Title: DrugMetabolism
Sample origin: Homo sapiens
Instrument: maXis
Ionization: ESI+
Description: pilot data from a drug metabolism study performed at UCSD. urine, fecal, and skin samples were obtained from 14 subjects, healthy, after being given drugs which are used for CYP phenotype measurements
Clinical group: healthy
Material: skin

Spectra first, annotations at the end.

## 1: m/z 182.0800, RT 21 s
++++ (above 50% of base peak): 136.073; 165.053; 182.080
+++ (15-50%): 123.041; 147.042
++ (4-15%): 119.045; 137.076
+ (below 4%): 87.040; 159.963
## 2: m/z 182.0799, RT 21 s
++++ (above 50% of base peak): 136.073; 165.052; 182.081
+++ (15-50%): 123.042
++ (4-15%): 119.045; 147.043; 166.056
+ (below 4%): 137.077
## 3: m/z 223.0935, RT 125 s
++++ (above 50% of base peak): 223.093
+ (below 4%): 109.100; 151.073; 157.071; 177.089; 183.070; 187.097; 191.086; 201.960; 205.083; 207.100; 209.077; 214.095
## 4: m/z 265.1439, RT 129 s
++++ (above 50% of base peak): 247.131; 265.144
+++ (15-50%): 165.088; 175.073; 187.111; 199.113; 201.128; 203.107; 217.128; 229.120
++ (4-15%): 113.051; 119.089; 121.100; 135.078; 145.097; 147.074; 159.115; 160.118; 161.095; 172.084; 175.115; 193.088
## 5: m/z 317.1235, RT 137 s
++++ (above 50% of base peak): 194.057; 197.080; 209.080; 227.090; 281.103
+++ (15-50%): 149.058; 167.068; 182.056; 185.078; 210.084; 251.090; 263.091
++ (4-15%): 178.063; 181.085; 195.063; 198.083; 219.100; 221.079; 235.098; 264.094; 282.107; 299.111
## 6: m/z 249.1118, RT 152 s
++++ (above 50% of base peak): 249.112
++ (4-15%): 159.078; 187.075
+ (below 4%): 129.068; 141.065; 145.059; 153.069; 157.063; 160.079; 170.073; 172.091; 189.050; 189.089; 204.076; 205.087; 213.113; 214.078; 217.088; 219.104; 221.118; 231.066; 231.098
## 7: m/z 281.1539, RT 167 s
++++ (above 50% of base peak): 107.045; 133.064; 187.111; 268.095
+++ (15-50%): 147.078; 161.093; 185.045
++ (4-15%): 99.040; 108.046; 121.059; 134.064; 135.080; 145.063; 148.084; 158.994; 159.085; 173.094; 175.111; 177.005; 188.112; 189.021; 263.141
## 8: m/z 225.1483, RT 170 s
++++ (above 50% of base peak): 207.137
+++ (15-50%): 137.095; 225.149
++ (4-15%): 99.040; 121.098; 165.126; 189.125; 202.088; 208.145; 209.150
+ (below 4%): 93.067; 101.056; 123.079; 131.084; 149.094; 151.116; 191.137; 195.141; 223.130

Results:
1 (182.0800): Putatively Tyrosine (C9H11NO3, [M+H]+): NC(Cc1ccc(O)cc1)C(=O)O. Belongs to Carboxylic acids and derivatives.
Peak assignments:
147.042 = C9H7O2+
165.053 = C9H9O3+
182.080 = C9H12NO3+ (precursor)
2 (182.0799): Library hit: Tyrosine; C9H11NO3; [M+H]+; NC(Cc1ccc(O)cc1)C(=O)O. Belongs to Organic acids and derivatives > Carboxylic acids and derivatives.
Peak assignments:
123.042 = C7H7O2+
147.043 = C9H7O2+
165.052 = C9H9O3+
182.081 = C9H12NO3+ (precursor)
3 (223.0935): Composition C10H16NaO4+; not identified further.
Peak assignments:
109.100 = C8H13+
151.073 = C7H12NaO2+
177.089 = C9H14NaO2+
187.097 = C9H15O4+
205.083 = C10H14NaO3+
209.077 = C9H14NaO4+
223.093 = C10H16NaO4+ (precursor)
4 (265.1439): Composition C15H21O4+; not identified further. Confidence 0.99.
Peak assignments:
121.100 = C9H13+
135.078 = C9H11O+
159.115 = C12H15+
161.095 = C11H13O+
175.073 = C11H11O2+
187.111 = C13H15O+
199.113 = C14H15O+
201.128 = C14H17O+
203.107 = C13H15O2+
229.120 = C15H17O2+
247.131 = C15H19O3+
265.144 = C15H21O4+ (precursor)
5 (317.1235): Composition C14H21O8+; not identified further. May be an in-source fragment.
Peak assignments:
149.058 = C9H9O2+
167.068 = C9H11O3+
181.085 = C10H13O3+
185.078 = C9H13O4+
197.080 = C10H13O4+
209.080 = C11H13O4+
219.100 = C13H15O3+
221.079 = C12H13O4+
227.090 = C11H15O5+
235.098 = C13H15O4+
251.090 = C13H15O5+
263.091 = C14H15O5+
281.103 = C14H17O6+
299.111 = C14H19O7+
6 (249.1118): Composition C14H17O4+; not identified further.
Peak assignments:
129.068 = C10H9+
153.069 = C12H9+
157.063 = C11H9O+
159.078 = C11H11O+
187.075 = C12H11O2+
189.089 = C12H13O2+
205.087 = C12H13O3+
221.118 = C13H17O3+
231.098 = C14H15O3+
249.112 = C14H17O4+ (precursor)
7 (281.1539): Unassigned.
8 (225.1483): C13H21O3+; most likely C13H20O3 as [M+H]+. No structure assigned.
Peak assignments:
137.095 = C9H13O+
165.126 = C11H17O+
189.125 = C13H17O+
207.137 = C13H19O2+
225.149 = C13H21O3+ (precursor)
